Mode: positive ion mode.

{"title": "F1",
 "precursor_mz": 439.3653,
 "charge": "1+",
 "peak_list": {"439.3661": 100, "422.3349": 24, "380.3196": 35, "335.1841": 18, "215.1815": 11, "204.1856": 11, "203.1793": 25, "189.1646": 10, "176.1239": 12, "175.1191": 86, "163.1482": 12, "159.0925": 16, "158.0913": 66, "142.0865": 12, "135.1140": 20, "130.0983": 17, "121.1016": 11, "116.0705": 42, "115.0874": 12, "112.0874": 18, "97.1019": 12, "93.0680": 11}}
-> C24H47N4O3+; most likely C24H46N4O3 as [M+H]+. No structure assigned. tR 7.2 min.
Assigned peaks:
97.1019 C7H13+
112.0874 C5H10N3+
115.0874 C5H11N2O+
116.0705 C5H10NO2+
121.1016 C9H13+
130.0983 C5H12N3O+
142.0865 C7H12NO2+
163.1482 C12H19+
175.1191 C6H15N4O2+
189.1646 C14H21+
203.1793 C15H23+
439.3661 C24H47N4O3+ (precursor)

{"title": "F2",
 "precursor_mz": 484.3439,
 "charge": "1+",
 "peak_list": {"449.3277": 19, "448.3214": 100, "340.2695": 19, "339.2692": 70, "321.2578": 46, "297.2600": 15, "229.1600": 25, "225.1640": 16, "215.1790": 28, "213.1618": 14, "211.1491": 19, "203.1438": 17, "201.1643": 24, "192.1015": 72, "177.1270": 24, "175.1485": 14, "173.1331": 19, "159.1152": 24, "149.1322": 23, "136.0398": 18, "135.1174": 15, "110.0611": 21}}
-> C30H46NO4+; most likely C30H45NO4 as [M+H]+. No structure assigned. Class: Steroids and steroid derivatives. tR 6.2 min.
Possible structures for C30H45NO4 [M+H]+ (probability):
CC(CCC(=O)Nc1ccccc1O)C1CCC2C3CCC4CC(O)CCC4(C)C3CC(O)C12C (in silico), p=13%
not listed, p=87%
Assigned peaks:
110.0611 C6H8NO+
135.1174 C10H15+
136.0398 C7H6NO2+
149.1322 C11H17+
173.1331 C13H17+
175.1485 C13H19+
177.1270 C12H17O+
192.1015 C11H14NO2+
201.1643 C15H21+
203.1438 C14H19O+
211.1491 C16H19+
215.1790 C16H23+
225.1640 C17H21+
321.2578 C24H33+ loss of C6H13NO4
339.2692 C24H35O+ loss of C6H11NO3
448.3214 C30H42NO2+ loss of 2 H2O

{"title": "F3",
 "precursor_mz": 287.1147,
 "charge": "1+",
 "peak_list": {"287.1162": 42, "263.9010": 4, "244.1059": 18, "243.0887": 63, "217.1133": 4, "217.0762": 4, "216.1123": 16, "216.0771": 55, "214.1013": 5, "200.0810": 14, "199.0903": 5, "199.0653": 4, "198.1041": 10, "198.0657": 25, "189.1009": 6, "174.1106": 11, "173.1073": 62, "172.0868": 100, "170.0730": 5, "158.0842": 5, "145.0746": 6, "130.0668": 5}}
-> C14H15N4O3+; most likely C14H14N4O3 as [M+H]+. No structure assigned. Class: Pteridines and derivatives. tR 0.9 min.
Possible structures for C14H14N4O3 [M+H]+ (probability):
10-(2-hydroxyethyl)-7,8-dimethylbenzo[g]pteridine-2,4-dione, Cc1cc2nc3c(=O)[nH]c(=O)nc-3n(CCO)c2cc1C, p=57%
not listed, p=43%
Assigned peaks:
172.0868 C10H10N3+ loss of C4H5NO3
173.1073 C11H13N2+ loss of C3H2N2O3
198.0657 C11H8N3O+ loss of C3H7NO2
200.0810 C11H10N3O+ loss of C3H5NO2
216.0771 C11H10N3O2+ loss of C3H5NO
216.1123 C12H14N3O+ loss of C2HNO2
243.0887 C12H11N4O2+ loss of C2H4O
287.1162 C14H15N4O3+ (precursor)

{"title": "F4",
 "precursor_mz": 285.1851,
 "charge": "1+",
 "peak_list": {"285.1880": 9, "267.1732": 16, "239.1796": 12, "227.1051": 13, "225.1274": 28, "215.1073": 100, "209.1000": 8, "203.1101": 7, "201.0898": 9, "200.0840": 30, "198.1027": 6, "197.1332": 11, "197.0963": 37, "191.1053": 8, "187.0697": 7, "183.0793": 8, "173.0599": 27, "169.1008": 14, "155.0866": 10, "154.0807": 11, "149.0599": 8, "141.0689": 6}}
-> The ion is C19H25O2+. tR 6.3 min.
Assigned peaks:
149.0599 C9H9O2+ loss of C10H16
155.0866 C12H11+ loss of C7H14O2
169.1008 C13H13+ loss of C6H12O2
173.0599 C11H9O2+ loss of C8H16
197.0963 C14H13O+ loss of C5H12O
197.1332 C15H17+ loss of C4H8O2
200.0840 C13H12O2+•
215.1073 C14H15O2+ loss of C5H10
225.1274 C16H17O+ loss of C3H8O
239.1796 C18H23+ loss of CH2O2
285.1880 C19H25O2+ (precursor)

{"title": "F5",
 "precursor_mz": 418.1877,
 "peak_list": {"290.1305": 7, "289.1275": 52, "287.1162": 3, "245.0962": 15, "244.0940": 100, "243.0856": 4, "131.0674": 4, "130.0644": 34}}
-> Unknown. tR 4.0 min.

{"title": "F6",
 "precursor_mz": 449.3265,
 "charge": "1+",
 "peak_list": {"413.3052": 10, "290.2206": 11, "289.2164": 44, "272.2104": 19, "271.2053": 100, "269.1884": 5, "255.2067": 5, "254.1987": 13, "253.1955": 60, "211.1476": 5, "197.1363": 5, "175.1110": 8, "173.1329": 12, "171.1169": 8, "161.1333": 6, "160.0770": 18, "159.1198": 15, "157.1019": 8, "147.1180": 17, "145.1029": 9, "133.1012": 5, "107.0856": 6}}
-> C27H45O5+; most likely C27H44O5 as [M+H]+. No structure assigned. tR 5.1 min.
Possible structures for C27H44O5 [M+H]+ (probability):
Asperagenin, CC1C2C(CC3C4CC(O)C5CC(O)CCC5(C)C4CCC32C)OC12CCC(C)(O)CO2, p=7%
CC1C2C(CC3C4CCC5CC(O)CC(O)C5(C)C4CCC32C)OC12CCC(C)(O)CO2, p=3%
not listed, p=90%
Assigned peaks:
107.0856 C8H11+
133.1012 C10H13+
157.1019 C12H13+
161.1333 C12H17+
171.1169 C13H15+
173.1329 C13H17+
175.1110 C12H15O+
211.1476 C16H19+
271.2053 C19H27O+ loss of C8H18O4
289.2164 C19H29O2+ loss of C8H16O3
413.3052 C27H41O3+ loss of 2 H2O

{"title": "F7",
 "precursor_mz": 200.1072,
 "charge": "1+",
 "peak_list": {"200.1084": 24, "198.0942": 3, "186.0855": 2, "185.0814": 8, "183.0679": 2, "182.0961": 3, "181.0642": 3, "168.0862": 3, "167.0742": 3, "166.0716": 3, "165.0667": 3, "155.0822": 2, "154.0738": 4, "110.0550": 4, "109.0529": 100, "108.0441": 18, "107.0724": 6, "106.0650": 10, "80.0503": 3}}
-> C13H14NO+; most likely C13H13NO as [M+H]+. No structure assigned. Class: Benzene and substituted derivatives. tR 4.5 min.
Assigned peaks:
106.0650 C7H8N+ loss of C6H6O
108.0441 C6H6NO+ loss of C7H8
109.0529 C6H7NO+•
200.1084 C13H14NO+ (precursor)

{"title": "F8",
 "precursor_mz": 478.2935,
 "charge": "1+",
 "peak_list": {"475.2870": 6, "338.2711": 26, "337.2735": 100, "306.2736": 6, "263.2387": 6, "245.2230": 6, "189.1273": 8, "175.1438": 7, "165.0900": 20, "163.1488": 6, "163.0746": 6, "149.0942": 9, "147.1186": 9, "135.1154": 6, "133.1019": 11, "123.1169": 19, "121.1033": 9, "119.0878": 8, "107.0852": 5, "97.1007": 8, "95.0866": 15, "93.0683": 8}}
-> [M+H]+ of LPE 18:2, C23H44NO7P (rule-based lipid annotation). The chain is known only by its carbons and double bonds. tR 6.3 min.
Assigned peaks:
97.1007 C7H13+
107.0852 C8H11+
123.1169 C9H15+
133.1019 C10H13+
163.0746 C10H11O2+
163.1488 C12H19+
189.1273 C13H17O+
337.2735 C21H37O3+ loss of C2H8NO4P

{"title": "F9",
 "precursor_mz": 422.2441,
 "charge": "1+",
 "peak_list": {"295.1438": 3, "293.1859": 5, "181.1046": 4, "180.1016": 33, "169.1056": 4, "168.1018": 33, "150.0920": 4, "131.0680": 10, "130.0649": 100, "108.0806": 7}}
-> C25H32N3O3+; most likely C25H31N3O3 as [M+H]+. No structure assigned. tR 4.5 min.
Assigned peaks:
108.0806 C7H10N+
130.0649 C9H8N+
168.1018 C9H14NO2+
180.1016 C10H14NO2+
293.1859 C16H25N2O3+ loss of C9H7N

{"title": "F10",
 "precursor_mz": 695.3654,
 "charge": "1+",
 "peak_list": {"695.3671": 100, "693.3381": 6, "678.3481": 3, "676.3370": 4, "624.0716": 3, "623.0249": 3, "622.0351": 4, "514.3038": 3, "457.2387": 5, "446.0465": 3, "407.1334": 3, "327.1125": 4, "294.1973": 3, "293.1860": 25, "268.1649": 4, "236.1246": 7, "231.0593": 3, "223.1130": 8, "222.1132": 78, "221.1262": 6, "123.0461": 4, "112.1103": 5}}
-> C37H51N4O9+; most likely C37H50N4O9 as [M+H]+. No structure assigned. Class: Phenols. tR 0.8 min.
Possible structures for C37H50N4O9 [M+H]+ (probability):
NCCCN(CCCCN(CCCNC(=O)CCc1ccc(O)c(O)c1)C(=O)CCc1ccc(O)c(O)c1)C(=O)CCc1ccc(O)c(O)c1, p=19%
O=C(CCc1ccc(O)c(O)c1)NCCCNCCCCN(CCCNC(=O)CCc1ccc(O)c(O)c1)C(=O)CCc1ccc(O)c(O)c1 (in silico), p=19%
not listed, p=62%
Assigned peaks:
222.1132 C12H16NO3+
236.1246 C8H18N3O5+
268.1649 C13H22N3O3+
293.1860 C16H25N2O3+
294.1973 C19H24N3+
327.1125 C21H15N2O2+
457.2387 C30H33O4+
695.3671 C37H51N4O9+ (precursor)

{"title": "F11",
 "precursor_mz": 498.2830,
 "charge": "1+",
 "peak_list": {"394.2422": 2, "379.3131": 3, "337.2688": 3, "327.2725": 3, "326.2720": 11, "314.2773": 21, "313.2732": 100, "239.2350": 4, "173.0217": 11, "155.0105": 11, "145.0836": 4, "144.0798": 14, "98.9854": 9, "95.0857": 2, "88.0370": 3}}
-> The ion is C22H45NO9P+. Class: Glycerophospholipids. tR 6.7 min.
Assigned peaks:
155.0105 C3H8O5P+
173.0217 C3H10O6P+
313.2732 C19H37O3+ loss of C3H8NO6P

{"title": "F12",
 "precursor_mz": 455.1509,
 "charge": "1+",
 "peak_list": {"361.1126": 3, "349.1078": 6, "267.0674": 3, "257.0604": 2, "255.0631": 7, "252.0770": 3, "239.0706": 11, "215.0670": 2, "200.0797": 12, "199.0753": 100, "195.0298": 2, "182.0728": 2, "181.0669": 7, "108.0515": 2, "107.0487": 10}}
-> C28H23O6+; most likely C28H22O6 as [M+H]+. No structure assigned. tR 2.6 min.
Possible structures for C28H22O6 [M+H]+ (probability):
epsilon-viniferin, Oc1ccc(C=Cc2cc(O)cc3c2C(c2cc(O)cc(O)c2)C(c2ccc(O)cc2)O3)cc1, p=30%
Ampelopsin F, Oc1ccc(C2c3c(O)cc(O)cc3C3c4c(O)cc(O)cc4C2C3c2ccc(O)cc2)cc1, p=19%
Pallidol, Oc1ccc(C2c3c(O)cc(O)cc3C3C(c4ccc(O)cc4)c4c(O)cc(O)cc4C23)cc1, p=11%
Quadrangularin A, Oc1ccc(C=C2c3cc(O)cc(O)c3C(c3ccc(O)cc3)C2c2cc(O)cc(O)c2)cc1, p=9%
Oc1ccc(C=Cc2cc(O)cc3c2C(c2ccc(O)cc2)C(c2cc(O)cc(O)c2)O3)cc1, p=6%
not listed, p=25%
Assigned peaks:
107.0487 C7H7O+
199.0753 C13H11O2+
239.0706 C15H11O3+
349.1078 C21H17O5+ loss of C7H6O

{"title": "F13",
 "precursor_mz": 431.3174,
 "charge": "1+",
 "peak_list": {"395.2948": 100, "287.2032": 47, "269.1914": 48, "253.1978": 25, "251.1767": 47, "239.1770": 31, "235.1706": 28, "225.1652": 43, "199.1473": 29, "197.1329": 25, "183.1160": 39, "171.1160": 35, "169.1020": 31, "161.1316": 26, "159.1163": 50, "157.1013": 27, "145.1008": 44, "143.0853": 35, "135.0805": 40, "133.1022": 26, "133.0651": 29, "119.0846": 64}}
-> The ion is C27H43O4+. Class: Steroids and steroid derivatives. tR 5.6 min.
Possible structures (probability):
CC(CCCC(C)C1CCC2C3C(O)CC4CC(O)C(O)CC4(C)C3CC(O)C12C)C(=O)O as [M+H-2H2O]+, p=13%
CC1=C(CCC(C)CO)OC2CC3C4CCC5CC(O)CCC5(C)C4CC(=O)C3(C)C12 as [M+H]+, p=5%
not listed, p=82%
Assigned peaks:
119.0846 C9H11+
133.0651 C9H9O+
133.1022 C10H13+
135.0805 C9H11O+
143.0853 C11H11+
145.1008 C11H13+
157.1013 C12H13+
159.1163 C12H15+
161.1316 C12H17+
169.1020 C13H13+
171.1160 C13H15+
183.1160 C14H15+
197.1329 C15H17+
199.1473 C15H19+
395.2948 C27H39O2+ loss of 2 H2O

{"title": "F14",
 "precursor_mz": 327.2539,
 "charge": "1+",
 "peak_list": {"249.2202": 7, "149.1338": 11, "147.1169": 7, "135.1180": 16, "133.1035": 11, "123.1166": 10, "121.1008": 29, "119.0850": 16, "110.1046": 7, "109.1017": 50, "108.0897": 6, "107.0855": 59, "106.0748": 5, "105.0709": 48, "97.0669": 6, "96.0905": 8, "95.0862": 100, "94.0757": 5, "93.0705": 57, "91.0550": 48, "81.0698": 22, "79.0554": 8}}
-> C19H35O4+; most likely C19H34O4 as [M+H]+. No structure assigned. tR 7.0 min.
Possible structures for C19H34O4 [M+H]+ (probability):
Avocadyne Acetate, C#CCCCCCCCCCCCC(O)CC(O)COC(C)=O, p=30%
1,2-dihydroxyheptadec-16-yn-4-yl acetate, C#CCCCCCCCCCCCC(CC(O)CO)OC(C)=O, p=5%
not listed, p=65%
Assigned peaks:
81.0698 C6H9+
91.0550 C7H7+
93.0705 C7H9+
95.0862 C7H11+
105.0709 C8H9+
107.0855 C8H11+
109.1017 C8H13+
119.0850 C9H11+
121.1008 C9H13+
123.1166 C9H15+
147.1169 C11H15+ loss of C8H20O4

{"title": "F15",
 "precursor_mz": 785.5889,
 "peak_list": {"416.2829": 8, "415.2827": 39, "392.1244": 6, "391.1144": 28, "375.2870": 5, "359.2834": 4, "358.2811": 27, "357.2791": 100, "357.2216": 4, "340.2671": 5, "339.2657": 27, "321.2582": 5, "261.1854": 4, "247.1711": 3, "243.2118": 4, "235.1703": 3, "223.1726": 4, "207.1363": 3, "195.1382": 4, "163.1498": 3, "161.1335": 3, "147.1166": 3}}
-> No confident match or formula. tR 5.4 min.

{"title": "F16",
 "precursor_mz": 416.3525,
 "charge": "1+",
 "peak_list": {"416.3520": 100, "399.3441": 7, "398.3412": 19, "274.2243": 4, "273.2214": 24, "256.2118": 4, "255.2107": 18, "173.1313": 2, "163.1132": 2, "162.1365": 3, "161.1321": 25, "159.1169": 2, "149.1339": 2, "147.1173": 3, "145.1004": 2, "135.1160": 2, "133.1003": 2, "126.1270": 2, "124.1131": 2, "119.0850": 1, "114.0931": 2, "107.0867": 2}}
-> The ion is C27H46NO2+. Possibly formed in the source. tR 4.5 min.
Assigned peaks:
119.0850 C9H11+
124.1131 C8H14N+
126.1270 C8H16N+
133.1003 C10H13+
135.1160 C10H15+
145.1004 C11H13+
147.1173 C11H15+
159.1169 C12H15+
161.1321 C12H17+
255.2107 C19H27+ loss of C8H19NO2
273.2214 C19H29O+ loss of C8H17NO
398.3412 C27H44NO+ loss of H2O
416.3520 C27H46NO2+ (precursor)

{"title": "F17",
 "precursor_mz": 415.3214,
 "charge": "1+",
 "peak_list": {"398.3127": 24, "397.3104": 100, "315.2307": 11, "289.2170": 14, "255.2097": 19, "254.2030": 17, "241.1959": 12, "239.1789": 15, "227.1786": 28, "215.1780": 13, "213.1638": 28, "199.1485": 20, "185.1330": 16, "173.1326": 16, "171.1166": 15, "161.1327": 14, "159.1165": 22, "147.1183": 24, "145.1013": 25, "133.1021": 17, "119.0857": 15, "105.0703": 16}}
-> [M+H-2H2O]+ of trihydroxycholestanoic acid (C27H46O5); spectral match. CC(CCCC(C)C1CCC2C3C(O)CC4CC(O)CCC4(C)C3CC(O)C12C)C(=O)O. tR 6.2 min.
Assigned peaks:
105.0703 C8H9+
119.0857 C9H11+
133.1021 C10H13+
145.1013 C11H13+
159.1165 C12H15+
161.1327 C12H17+
171.1166 C13H15+
173.1326 C13H17+
185.1330 C14H17+
199.1485 C15H19+
213.1638 C16H21+
227.1786 C17H23+ loss of C10H20O3
239.1789 C18H23+ loss of C9H20O3
241.1959 C18H25+ loss of C9H18O3
254.2030 C19H26+•
289.2170 C19H29O2+ loss of C8H14O
397.3104 C27H41O2+ loss of H2O

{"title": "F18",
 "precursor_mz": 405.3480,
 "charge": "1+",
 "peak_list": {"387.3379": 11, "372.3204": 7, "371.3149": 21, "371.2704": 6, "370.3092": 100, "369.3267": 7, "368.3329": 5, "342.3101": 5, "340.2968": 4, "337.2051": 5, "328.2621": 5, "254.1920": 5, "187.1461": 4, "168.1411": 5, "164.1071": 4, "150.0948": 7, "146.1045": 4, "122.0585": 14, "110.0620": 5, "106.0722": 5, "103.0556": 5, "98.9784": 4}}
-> The ion is C25H45N2O2+. tR 6.9 min.
Assigned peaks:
164.1071 C10H14NO+
369.3267 C25H41N2+ loss of 2 H2O
370.3092 C25H40NO+ loss of H2O + NH3
387.3379 C25H43N2O+ loss of H2O

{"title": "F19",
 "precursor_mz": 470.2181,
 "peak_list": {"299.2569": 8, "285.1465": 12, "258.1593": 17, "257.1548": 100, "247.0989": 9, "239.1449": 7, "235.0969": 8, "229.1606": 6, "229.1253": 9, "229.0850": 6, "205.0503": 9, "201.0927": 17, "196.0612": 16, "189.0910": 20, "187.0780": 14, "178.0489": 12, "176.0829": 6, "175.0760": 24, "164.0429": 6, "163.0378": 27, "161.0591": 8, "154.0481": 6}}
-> Unassigned. tR 6.4 min.

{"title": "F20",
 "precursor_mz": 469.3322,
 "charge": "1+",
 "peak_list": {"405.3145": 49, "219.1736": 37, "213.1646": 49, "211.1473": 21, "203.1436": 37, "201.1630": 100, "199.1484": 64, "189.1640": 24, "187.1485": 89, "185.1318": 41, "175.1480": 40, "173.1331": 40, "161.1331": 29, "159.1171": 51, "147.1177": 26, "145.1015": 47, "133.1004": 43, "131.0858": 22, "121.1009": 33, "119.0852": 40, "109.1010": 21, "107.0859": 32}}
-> The ion is C30H45O4+. Class: Prenol lipids. tR 4.2 min.
Possible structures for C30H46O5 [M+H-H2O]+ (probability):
Quillaic acid, CC1(C)CCC2(C(=O)O)C(O)CC3(C)C(=CCC4C5(C)CCC(O)C(C)(C=O)C5CCC43C)C2C1, p=11%
not listed, p=89%
Assigned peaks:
107.0859 C8H11+
109.1010 C8H13+
119.0852 C9H11+
121.1009 C9H13+
131.0858 C10H11+
133.1004 C10H13+
145.1015 C11H13+
147.1177 C11H15+
159.1171 C12H15+
161.1331 C12H17+
173.1331 C13H17+
175.1480 C13H19+
185.1318 C14H17+
187.1485 C14H19+
189.1640 C14H21+
199.1484 C15H19+
201.1630 C15H21+
203.1436 C14H19O+
211.1473 C16H19+
213.1646 C16H21+
219.1736 C15H23O+
405.3145 C29H41O+ loss of CH2O2 + H2O

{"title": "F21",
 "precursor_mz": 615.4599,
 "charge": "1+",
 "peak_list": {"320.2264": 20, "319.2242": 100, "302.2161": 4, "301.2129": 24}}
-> The ion is C36H64NaO6+. tR 7.2 min.
Assigned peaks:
301.2129 C18H30NaO2+
319.2242 C18H32NaO3+

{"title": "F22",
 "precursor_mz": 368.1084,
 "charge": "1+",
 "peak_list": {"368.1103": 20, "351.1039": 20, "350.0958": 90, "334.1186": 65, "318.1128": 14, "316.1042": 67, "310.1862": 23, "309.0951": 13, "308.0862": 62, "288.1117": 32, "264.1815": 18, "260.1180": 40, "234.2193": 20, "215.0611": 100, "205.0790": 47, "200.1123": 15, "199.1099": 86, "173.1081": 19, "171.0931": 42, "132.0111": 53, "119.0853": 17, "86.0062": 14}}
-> Ion C16H19FN3O4S+; neutral C16H18FN3O4S, RDBE 9; structure open. tR 4.7 min.
Assigned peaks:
86.0062 C3H4NS+
119.0853 C9H11+
132.0111 C4H6NO2S+
171.0931 C8H12FN2O+ loss of C8H7NO3S
205.0790 C11H13N2S+ loss of C5H6FNO4
288.1117 C15H16N2O4+•
308.0862 C14H15FN3O2S+ loss of C2H4O2
350.0958 C16H17FN3O3S+ loss of H2O
351.1039 C16H18FN3O3S+•
368.1103 C16H19FN3O4S+ (precursor)

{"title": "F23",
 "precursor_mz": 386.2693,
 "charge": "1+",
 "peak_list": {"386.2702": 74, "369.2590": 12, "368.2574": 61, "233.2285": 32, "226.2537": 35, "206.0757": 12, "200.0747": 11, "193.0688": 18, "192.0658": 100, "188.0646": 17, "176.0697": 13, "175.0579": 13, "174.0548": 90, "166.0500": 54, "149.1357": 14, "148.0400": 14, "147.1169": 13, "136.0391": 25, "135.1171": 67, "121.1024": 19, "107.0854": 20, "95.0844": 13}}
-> The ion is C24H36NO3+. tR 6.2 min.
Assigned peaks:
107.0854 C8H11+
135.1171 C10H15+
136.0391 C7H6NO2+
147.1169 C11H15+
148.0400 C8H6NO2+
166.0500 C8H8NO3+
174.0548 C10H8NO2+
176.0697 C10H10NO2+
192.0658 C10H10NO3+ loss of C14H26
368.2574 C24H34NO2+ loss of H2O
386.2702 C24H36NO3+ (precursor)

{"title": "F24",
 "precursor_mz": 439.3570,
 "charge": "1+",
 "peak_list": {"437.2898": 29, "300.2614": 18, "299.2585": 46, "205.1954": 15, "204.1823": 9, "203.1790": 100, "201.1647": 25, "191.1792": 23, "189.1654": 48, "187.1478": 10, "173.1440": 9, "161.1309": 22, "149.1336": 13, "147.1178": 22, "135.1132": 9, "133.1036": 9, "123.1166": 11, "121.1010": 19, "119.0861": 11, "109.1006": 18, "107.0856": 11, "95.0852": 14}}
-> The ion is C30H47O2+. Class: Prenol lipids. tR 6.0 min.
Assigned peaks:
95.0852 C7H11+
107.0856 C8H11+
109.1006 C8H13+
119.0861 C9H11+
121.1010 C9H13+
123.1166 C9H15+
147.1178 C11H15+
187.1478 C14H19+
191.1792 C14H23+
201.1647 C15H21+
203.1790 C15H23+
205.1954 C15H25+

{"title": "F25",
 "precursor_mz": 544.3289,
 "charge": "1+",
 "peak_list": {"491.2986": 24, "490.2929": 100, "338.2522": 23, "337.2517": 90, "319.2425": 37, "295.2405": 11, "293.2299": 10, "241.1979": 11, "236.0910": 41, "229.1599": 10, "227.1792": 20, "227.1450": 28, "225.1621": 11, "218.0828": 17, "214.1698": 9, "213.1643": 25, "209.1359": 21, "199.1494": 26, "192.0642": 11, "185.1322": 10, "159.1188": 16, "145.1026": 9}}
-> C31H46NO7+; most likely C31H45NO7 as [M+H]+. No structure assigned. tR 5.1 min.
Possible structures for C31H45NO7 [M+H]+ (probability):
CC(CCC(=O)Nc1ccc(O)c(C(=O)O)c1)C1CCC2C3C(O)CC4CC(O)CCC4(C)C3CC(O)C12C (in silico), p=19%
not listed, p=81%
Assigned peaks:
185.1322 C14H17+
213.1643 C16H21+
227.1792 C17H23+
236.0910 C12H14NO4+
319.2425 C24H31+
337.2517 C24H33O+
490.2929 C28H42O7+•

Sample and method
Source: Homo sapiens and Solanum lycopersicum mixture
Acquired on: maXis
Material: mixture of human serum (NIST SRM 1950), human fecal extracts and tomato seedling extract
Extract: 70/30 methanol/water, SPE Oasis HLB
Serum percent: 0
Study: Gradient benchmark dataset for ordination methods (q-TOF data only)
Tags: Non targeted LC-MS/MS, metabolomics, Benchmarking dataset, Gradient benchmarking dataset, Pyramid benchmarking dataset
MassIVE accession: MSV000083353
